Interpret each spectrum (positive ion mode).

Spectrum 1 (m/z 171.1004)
[79.054,42](C6H7+ loss of C3H8O3) [83.049,42](C5H7O+ loss of C4H8O2) [83.085,1000](C6H11+ loss of C3H4O3) [88.952,101] [89.070,68] [93.069,92](C7H9+ loss of C2H6O3)
[97.007,67] [97.064,42](C6H9O+ loss of C3H6O2) [99.043,55](C5H7O2+ loss of C4H8O) [100.111,84] [107.085,287](C8H11+ loss of CH2O2 + H2O) [111.043,42](C6H7O2+ loss of C3H8O)
[111.080,115](C7H11O+ loss of C2H4O2) [125.095,292](C8H13O+ loss of CH2O2) [135.079,50](C9H11O+ loss of 2 H2O) [148.017,82] [153.090,111](C9H13O2+ loss of H2O) [171.100,83](C9H15O3+ precursor)
Result: The ion is C9H15O3+. (p = 1.00). RT 4.1 min.

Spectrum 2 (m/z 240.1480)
[81.070,8] [84.080,7] [86.060,7] [86.096,7] [87.044,10] [91.054,9]
[104.070,52] [106.064,54](C7H8N+) [108.080,195](C7H10N+) [116.049,10](C8H6N+) [133.075,194](C8H9N2+) [134.059,13]
[136.904,8] [172.132,21] [216.914,10] [222.111,21] [223.122,88](C15H15N2+ loss of NH3) [240.148,1000](C15H18N3+ precursor)
Result: Tentative: Ditolylguanidine (C15H17N3, [M+H]+), Cc1ccccc1NC(=N)Nc1ccccc1C, or a close isomer. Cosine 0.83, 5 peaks. RT 4.1 min.

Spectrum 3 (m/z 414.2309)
[86.096,31] [87.044,106](C4H7O2+) [89.059,398](C4H9O2+) [99.043,373](C5H7O2+) [115.038,99](C5H7O3+) [133.085,221](C6H13O3+)
[141.054,24] [159.064,1000](C7H11O4+) [177.111,59](C8H17O4+) [185.128,34] [186.130,35] [203.090,199](C9H15O5+)
[247.116,233] [283.174,169](C12H27O7+) [291.142,124] [335.167,35] [379.194,323](C17H31O9+ loss of H2O + NH3) [397.204,28]
Result: Likely formula C17H32O10 ([M+NH4]+, ion C17H36NO10+). (p = 1.00). RT 4.2 min.
Candidates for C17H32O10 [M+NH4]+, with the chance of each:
16% O=C(O)CCCC(=O)OCCOCCOCCOCCOCCOCCO (in silico)
84% something else

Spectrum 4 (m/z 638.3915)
[87.044,141](C4H7O2+) [89.059,1000](C4H9O2+) [99.043,35] [101.059,117](C5H9O2+) [107.070,23] [131.069,41](C6H11O3+)
[133.085,865](C6H13O3+) [145.085,104](C7H13O3+) [177.111,223](C8H17O4+) [189.111,28] [195.121,34] [215.126,36]
[221.138,29] [239.147,43](C10H23O6+) [283.174,40] [304.022,33] [327.200,33] [621.369,82]
Result: Likely formula C27H56O15 ([M+NH4]+, ion C27H60NO15+). Likely class: Glycerolipids. (p = 0.95). RT 4.2 min.
Candidates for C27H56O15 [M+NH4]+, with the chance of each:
11% OCCOCCOCCOCCOCCOCCOCCOCCOCCOCCOCCOCOCCOCCO
10% OCCOCCOCCOCCOCCOCCOCC(O)COCCOCCOCCOCCOCCOCCO (in silico)
79% something else

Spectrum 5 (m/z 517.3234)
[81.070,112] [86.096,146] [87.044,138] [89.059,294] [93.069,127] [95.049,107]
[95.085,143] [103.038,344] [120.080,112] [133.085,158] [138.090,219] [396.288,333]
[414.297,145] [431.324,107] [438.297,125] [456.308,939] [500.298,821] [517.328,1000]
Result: Unassigned. RT 4.2 min.

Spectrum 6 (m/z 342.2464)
[84.080,29] [87.044,60](C4H7O2+) [89.059,1000](C4H9O2+) [101.059,101](C5H9O2+) [103.075,705](C5H11O2+) [107.070,35]
[109.064,27] [117.090,56](C6H13O2+) [133.085,375](C6H13O3+) [147.101,508](C7H15O3+) [161.116,123](C8H17O3+) [165.111,28]
[191.126,107] [205.142,87] [209.137,104](C9H21O5+) [223.152,38] [267.179,96](C12H27O6+ loss of C3H9NO) [325.220,425](C15H33O7+ loss of NH3)
Result: Likely formula C15H32O7 ([M+NH4]+, ion C15H36NO7+). (p = 0.92). RT 4.2 min.

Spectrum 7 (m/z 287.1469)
[79.054,29] [81.069,201](C6H9+) [89.059,487](C4H9O2+) [91.054,31] [109.028,58](C6H5O2+) [109.064,166](C7H9O+)
[111.043,22] [119.048,22] [133.085,149](C6H13O3+) [135.043,25] [135.080,24] [137.059,1000](C8H9O2+)
[163.074,49] [181.085,342](C10H13O3+) [225.111,35] [229.103,23] [243.147,59] [287.144,224](C14H23O6+ precursor)
Result: Likely formula C14H22O6 ([M+H]+, ion C14H23O6+). (p = 0.99). RT 4.3 min.

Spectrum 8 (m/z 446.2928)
[86.096,58] [87.044,103](C4H7O2+) [89.059,1000](C4H9O2+) [95.049,31] [101.060,55](C5H9O2+) [102.054,24]
[103.075,996](C5H11O2+) [109.064,27] [117.091,33] [131.070,37] [133.085,724](C6H13O3+) [145.086,41](C7H13O3+)
[147.101,421](C7H15O3+) [175.096,25] [177.111,192](C8H17O4+) [429.268,207](C19H41O10+ loss of NH3) [429.321,25] [446.297,122](C19H44NO10+ precursor)
Result: Likely formula C19H40O10 ([M+NH4]+, ion C19H44NO10+). Likely class: Organooxygen compounds. (p = 0.97). RT 4.3 min.
Candidates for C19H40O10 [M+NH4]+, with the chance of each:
50% nonaethylene glycol monomethyl ether, COCCOCCOCCOCCOCCOCCOCCOCCOCCO
50% something else

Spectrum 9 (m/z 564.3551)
[87.044,108](C4H7O2+) [89.059,1000](C4H9O2+ from *CCOCCO) [107.070,20] [131.069,42](C6H11O3+) [133.085,687](C6H13O3+ from *CCOCCOCCO) [175.095,24](C8H15O4+)
[177.111,204](C8H17O4+ from *CCOCCOCCOCCO) [221.137,31](C10H21O5+ from *CCOCCOCCOCCOCCO) [547.329,86](C24H51O13+ loss of NH3)
Result: dodecaethylene glycol, C24H50O13, [M+NH4]+, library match (level 2). SMILES OCCOCCOCCOCCOCCOCCOCCOCCOCCOCCOCCOCCO. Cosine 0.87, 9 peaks. RT 4.3 min.

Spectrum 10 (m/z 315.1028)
[113.059,10] [117.054,132](C5H9O3+) [173.080,11] [191.090,12] [233.101,37](C10H17O6+ loss of C2H3NaO2) [255.082,435](C10H16NaO6+ loss of C2H4O2)
[315.103,1000](C12H20NaO8+ precursor)
Result: Likely formula C12H20O8 ([M+Na]+, ion C12H20NaO8+). Likely class: Glycerolipids. (p = 1.00). RT 4.3 min.
Candidates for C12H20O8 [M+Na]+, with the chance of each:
33% [3-(2,3-diacetyloxypropoxy)-2-hydroxypropyl] acetate, CC(=O)OCC(O)COCC(COC(C)=O)OC(C)=O
16% CC(=O)OCC(COCC(CO)OC(C)=O)OC(C)=O
9% [2-(2,3-diacetyloxypropoxy)-3-hydroxypropyl] acetate, CC(=O)OCC(CO)OCC(COC(C)=O)OC(C)=O
3% [3-acetyloxy-2-(2-acetyloxy-1-methoxyethoxy)propyl] acetate, COC(COC(C)=O)OC(COC(C)=O)COC(C)=O
39% something else

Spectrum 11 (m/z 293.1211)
[75.044,34] [85.028,20] [113.059,83](C6H9O2+) [117.054,1000](C5H9O3+) [131.069,25] [159.064,528](C7H11O4+)
[173.080,93](C8H13O4+) [191.090,73](C8H15O5+) [233.100,118](C10H17O6+ loss of C2H4O2) [275.110,38]
Result: Likely formula C12H20O8 ([M+H]+, ion C12H21O8+). Likely class: Glycerolipids. (p = 1.00). RT 4.3 min.
Candidates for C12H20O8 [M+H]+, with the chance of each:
18% [3-(2,3-diacetyloxypropoxy)-2-hydroxypropyl] acetate, CC(=O)OCC(O)COCC(COC(C)=O)OC(C)=O
15% CC(=O)OCC(COCC(CO)OC(C)=O)OC(C)=O
10% [2-(2,3-diacetyloxypropoxy)-3-hydroxypropyl] acetate, CC(=O)OCC(CO)OCC(COC(C)=O)OC(C)=O
57% something else

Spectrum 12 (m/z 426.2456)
[79.054,69](C6H7+) [81.057,32] [94.065,193] [96.080,1000] [114.091,44] [426.246,150](C22H36NO7+ precursor)
Result: Precursor ion composition C22H36NO7+; no structure assigned. RT 4.3 min.

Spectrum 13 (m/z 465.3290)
[86.096,23] [114.091,24] [152.143,21] [162.127,55](C11H16N+) [180.137,909](C11H18NO+) [347.304,50](C22H39N2O+)
[365.314,376](C22H41N2O2+) [405.185,21] [447.216,73] [447.319,26] [465.329,1000](C26H45N2O5+ precursor)
Result: Level 4: C26H44N2O5 | [M+H]+. RT 4.3 min.

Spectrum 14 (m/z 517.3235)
[81.070,53](C6H9+) [93.069,58](C7H9+) [95.085,86](C7H11+) [107.085,72](C8H11+) [121.100,44](C9H13+) [155.084,35]
[167.084,37] [169.100,35] [181.100,49](C14H13+) [234.148,46](C14H20NO2+) [354.241,53](C23H32NO2+) [378.276,83](C26H36NO+)
[396.287,509](C26H38NO2+) [414.298,308](C26H40NO3+) [438.297,42](C28H40NO3+ loss of CH5NO3) [456.308,1000](C28H42NO4+ loss of CH3NO2) [500.298,434](C29H42NO6+ loss of NH3) [517.324,583](C29H45N2O6+ precursor)
Result: The ion is C29H45N2O6+. (p = 0.99). RT 4.4 min.

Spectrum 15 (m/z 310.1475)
[75.044,24] [113.059,90](C6H9O2+) [117.054,1000](C5H9O3+) [131.069,26] [159.064,701](C7H11O4+) [173.080,131](C8H13O4+)
[187.095,51](C9H15O4+) [191.090,91](C8H15O5+) [233.101,404](C10H17O6+ loss of C2H7NO2) [275.111,224](C12H19O7+ loss of H2O + NH3) [275.146,21]
Result: Likely formula C12H20O8 ([M+NH4]+, ion C12H24NO8+). (p = 0.99). RT 4.4 min.
Candidates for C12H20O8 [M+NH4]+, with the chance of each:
23% [3-(2,3-diacetyloxypropoxy)-2-hydroxypropyl] acetate, CC(=O)OCC(O)COCC(COC(C)=O)OC(C)=O
21% CC(=O)OCC(COCC(CO)OC(C)=O)OC(C)=O
56% something else

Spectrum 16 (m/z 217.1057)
[83.049,128](C5H7O+) [83.085,30] [85.064,36] [89.059,126](C4H9O2+) [95.085,32] [101.059,135](C5H9O2+)
[107.085,28] [111.043,611](C6H7O2+) [127.075,54](C7H11O2+ loss of C3H6O3) [129.054,277](C6H9O3+ loss of C4H8O2) [155.069,1000](C8H11O3+ loss of C2H6O2) [157.100,33]
[171.116,27] [173.080,940](C8H13O4+ loss of C2H4O) [199.029,31] [199.095,109](C10H15O4+ loss of H2O) [199.147,132] [217.105,792](C10H17O5+ precursor)
Result: The ion is C10H17O5+. (p = 0.99). RT 4.4 min.

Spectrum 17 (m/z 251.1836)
[81.070,39] [93.069,32] [95.049,42](C6H7O+) [95.085,33] [99.080,78](C6H11O+) [105.069,33]
[107.085,40](C8H11+) [109.101,34] [117.090,1000](C6H13O2+) [121.100,46](C9H13+) [123.080,33] [135.101,52](C6H15O3+)
[145.100,33] [175.132,130](C9H19O3+ loss of C3H8O2) [193.083,34] [193.142,33] [233.152,51] [251.184,213](C12H27O5+ precursor)
Result: The ion is C12H27O5+. (p = 1.00). RT 4.4 min.

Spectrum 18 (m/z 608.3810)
[87.044,132](C4H7O2+) [89.059,1000](C4H9O2+) [107.070,22] [131.069,42] [133.085,696](C6H13O3+) [175.095,26]
[177.111,195](C8H17O4+) [221.137,29](C10H21O5+) [591.355,63](C26H55O14+ loss of NH3)
Result: C26H54O14, [M+NH4]+: HO-PEG13-OH or an isomer (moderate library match). O(CCOCCO)CCOCCOCCOCCOCCOCCOCCOCCOCCOCCOCCO. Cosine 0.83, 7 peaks. RT 4.4 min.

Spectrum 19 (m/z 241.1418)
[85.028,156](C4H5O2+) [85.064,91](C5H9O+) [99.043,374](C5H7O2+) [107.085,470](C8H11+) [121.100,120](C9H13+) [125.059,91](C7H9O2+)
[125.095,972](C8H13O+) [139.074,295](C8H11O2+) [145.100,132](C11H13+ loss of C2H8O4) [149.059,151] [163.075,88](C10H11O2+ loss of C3H10O2) [163.111,135](C11H15O+ loss of C2H6O3)
[167.069,919](C9H11O3+ loss of C4H10O) [181.121,145](C11H17O2+ loss of C2H4O2) [183.100,201](C10H15O3+ loss of C3H6O) [205.121,917](C13H17O2+ loss of 2 H2O) [223.132,1000](C13H19O3+ loss of H2O) [241.141,192](C13H21O4+ precursor)
Result: Likely formula C13H20O4 ([M+H]+, ion C13H21O4+). (p = 0.81). RT 4.5 min.

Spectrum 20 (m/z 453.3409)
[100.111,260](C6H14N+) [105.069,29](C8H9+) [114.091,267](C6H12NO+) [128.070,30](C6H10NO2+) [131.117,326](C6H15N2O+) [133.100,48](C10H13+)
[139.086,35](C7H11N2O+) [143.117,24](C7H15N2O+) [182.153,70](C11H20NO+) [199.179,177](C11H23N2O+) [209.163,271](C12H21N2O+) [210.147,227](C12H20NO2+)
[226.190,88](C12H24N3O+) [326.278,53](C18H36N3O2+) [336.226,83](C18H30N3O3+) [389.192,35] [435.329,314](C24H43N4O3+ loss of H2O) [453.339,1000](C24H45N4O4+ precursor)
Result: The ion is C24H45N4O4+. Likely class: Lactams. (p = 1.00). RT 4.5 min.

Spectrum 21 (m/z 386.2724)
[87.044,71](C4H7O2+) [89.059,1000](C4H9O2+) [101.059,70](C5H9O2+) [103.075,336](C5H11O2+) [107.070,25] [117.090,34]
[133.085,483](C6H13O3+) [147.101,304](C7H15O3+) [161.116,56](C8H17O3+) [177.111,64](C8H17O4+) [191.126,124](C9H19O4+) [195.122,28]
[205.142,48](C10H21O4+) [209.137,30] [253.163,31] [311.204,30] [369.246,162](C17H37O8+ loss of NH3) [386.269,127](C17H40NO8+ precursor)
Result: Likely formula C17H36O8 ([M+NH4]+, ion C17H40NO8+). (p = 0.96). RT 4.5 min.

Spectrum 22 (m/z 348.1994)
[81.069,141](C6H9+) [87.044,25] [89.059,584](C4H9O2+) [109.028,44](C6H5O2+) [109.064,119](C7H9O+) [133.085,382](C6H13O3+)
[135.043,28] [137.059,1000](C8H9O2+) [163.074,64](C10H11O2+) [177.111,59](C8H17O4+) [181.085,483](C10H13O3+) [225.111,129]
[243.121,23] [331.173,344](C16H27O7+ loss of NH3)
Result: Likely formula C16H26O7 ([M+NH4]+, ion C16H30NO7+). Likely class: Phenol ethers. (p = 1.00). RT 4.5 min.
Candidates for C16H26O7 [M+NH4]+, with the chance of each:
9% OCCOCCOCCOCCOCCOc1ccc(O)cc1 (in silico)
3% OCCOCCOCCOCCOCCOc1ccccc1O (in silico)
88% something else

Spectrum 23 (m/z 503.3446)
[89.059,53] [94.064,35](C6H8N+) [99.043,38](C5H7O2+) [105.069,55](C8H9+) [107.085,35](C8H11+) [114.091,59](C6H12NO+)
[122.096,37](C8H12N+) [150.090,140](C9H12NO+) [159.064,60](C7H11O4+) [168.101,161](C9H14NO2+) [168.137,38](C10H18NO+) [178.122,61](C11H16NO+)
[196.132,53](C11H18NO2+) [300.230,58](C20H30NO+) [318.241,133](C20H32NO2+) [336.251,805](C20H34NO3+) [485.335,42](C29H45N2O4+ loss of H2O) [503.345,1000](C29H47N2O5+ precursor)
Result: The ion is C29H47N2O5+. (p = 0.97). RT 4.6 min.

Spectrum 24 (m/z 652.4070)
[87.044,147](C4H7O2+) [89.059,1000](C4H9O2+) [107.070,22] [117.090,22](C6H13O2+) [131.069,47](C6H11O3+) [133.085,682](C6H13O3+)
[175.095,30](C8H15O4+) [177.111,206](C8H17O4+) [221.137,31](C10H21O5+) [635.381,50]
Result: Level 3: C28H58O15 | [M+NH4]+ | HO-PEG14-OH or isomer | OCCOCCOCCOCCOCCOCCOCCOCCOCCOCCOCCOCCOCCOCCO. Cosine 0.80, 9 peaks. RT 4.6 min.

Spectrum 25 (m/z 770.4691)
[87.044,166](C4H7O2+) [89.059,1000](C4H9O2+) [99.043,30] [101.059,105](C5H9O2+) [107.069,22] [131.069,47](C6H11O3+)
[133.085,806](C6H13O3+) [145.085,70](C7H13O3+) [171.100,24] [175.095,28] [177.111,240](C8H17O4+) [189.111,27]
[195.121,22] [215.126,35] [221.136,28] [239.147,38] [283.173,23] [753.446,30]
Result: Likely formula C33H68O18 ([M+NH4]+, ion C33H72NO18+). (p = 0.90). RT 4.6 min.
Candidates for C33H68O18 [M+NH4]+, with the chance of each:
13% OCCOCCOCCOCCOCCOCC(COCCOCCOCCOCCOCCO)OCCOCCOCCOCCOCCO
87% something else

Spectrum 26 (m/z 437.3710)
[81.033,107](C5H5O+) [81.070,239](C6H9+) [85.028,109](C4H5O2+) [97.028,96](C5H5O2+) [99.043,88](C5H7O2+) [109.028,530](C6H5O2+)
[114.091,611](C6H12NO+) [123.116,66](C9H15+) [127.038,190](C6H7O3+) [131.117,818](C6H15N2O+) [135.116,117](C10H15+) [141.054,89](C7H9O3+)
[159.064,233] [165.053,103](C9H9O3+) [193.048,110] [199.179,657](C11H23N2O+) [419.360,128](C26H47N2O2+ loss of H2O) [437.372,1000](C26H49N2O3+ precursor)
Result: Best ion formula, uncertain: C26H49N2O3+. (p = 0.52). RT 4.6 min.

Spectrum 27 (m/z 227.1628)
[85.064,109](C5H9O+) [93.069,147](C7H9+) [95.085,109](C7H11+) [99.043,222](C5H7O2+) [99.080,169](C6H11O+) [107.085,168](C8H11+)
[109.100,1000](C8H13+) [121.100,154](C9H13+) [123.080,491](C8H11O+) [125.095,498](C8H13O+) [127.111,437](C8H15O+) [133.100,216](C10H13+ loss of C3H10O3)
[149.132,181](C11H17+ loss of C2H6O3) [151.111,581](C10H15O+ loss of C3H8O2) [173.131,182](C13H17+ loss of 3 H2O) [191.142,250](C13H19O+ loss of 2 H2O) [209.152,546](C13H21O2+ loss of H2O) [227.162,108](C13H23O3+ precursor)
Result: Likely formula C13H22O3 ([M+H]+, ion C13H23O3+). (p = 0.90). RT 4.6 min.
Candidates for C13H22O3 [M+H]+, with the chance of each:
19% 6,6-dimethyl-2,5,10-undecanetrione, CC(=O)CCCC(C)(C)C(=O)CCC(C)=O
81% something else

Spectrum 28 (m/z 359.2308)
[85.039,95](C3H5N2O+) [93.069,57](C7H9+) [97.039,61](C4H5N2O+) [105.069,61](C8H9+) [107.085,141](C8H11+) [122.096,151](C8H12N+)
[133.100,200](C10H13+) [135.079,171](C9H11O+) [146.095,93](C10H12N+) [149.095,262](C10H13O+) [160.111,81](C11H14N+) [161.095,188](C11H13O+)
[164.106,181](C10H14NO+) [176.106,139](C11H14NO+) [178.121,80](C11H16NO+) [196.132,114](C11H18NO2+) [205.132,735](C12H17N2O+) [359.231,1000](C21H31N2O3+ precursor)
Result: The ion is C21H31N2O3+. (p = 0.93). RT 4.7 min.

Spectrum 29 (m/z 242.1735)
[107.085,153](C8H11+) [109.064,150](C7H9O+) [113.963,214] [121.100,183](C9H13+) [123.080,969](C8H11O+) [135.116,298](C10H15+)
[141.958,373] [159.968,494] [161.131,275](C12H17+ loss of CH7NO3) [165.089,197](C10H13O2+ loss of C3H11NO) [179.105,323](C11H15O2+ loss of C2H9NO) [179.142,612](C12H19O+ loss of CH5NO2)
[189.126,376](C13H17O+ loss of 2 H2O + NH3) [197.115,1000](C11H17O3+ loss of C2H7N) [207.137,442](C13H19O2+ loss of H2O + NH3) [224.162,264] [225.148,152](C13H21O3+ loss of NH3) [242.173,570](C13H24NO3+ precursor)
Result: Best ion formula, uncertain: C13H24NO3+. (p = 0.89). RT 4.7 min.

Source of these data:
Source given for the study: environmental samples
MS platform: Q Exactive
Preparation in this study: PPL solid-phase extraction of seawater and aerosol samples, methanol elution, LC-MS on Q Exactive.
Time: bloom 3
Extract: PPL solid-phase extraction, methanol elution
Dataset: IIN - MART2018 Sea Spray Aerosol
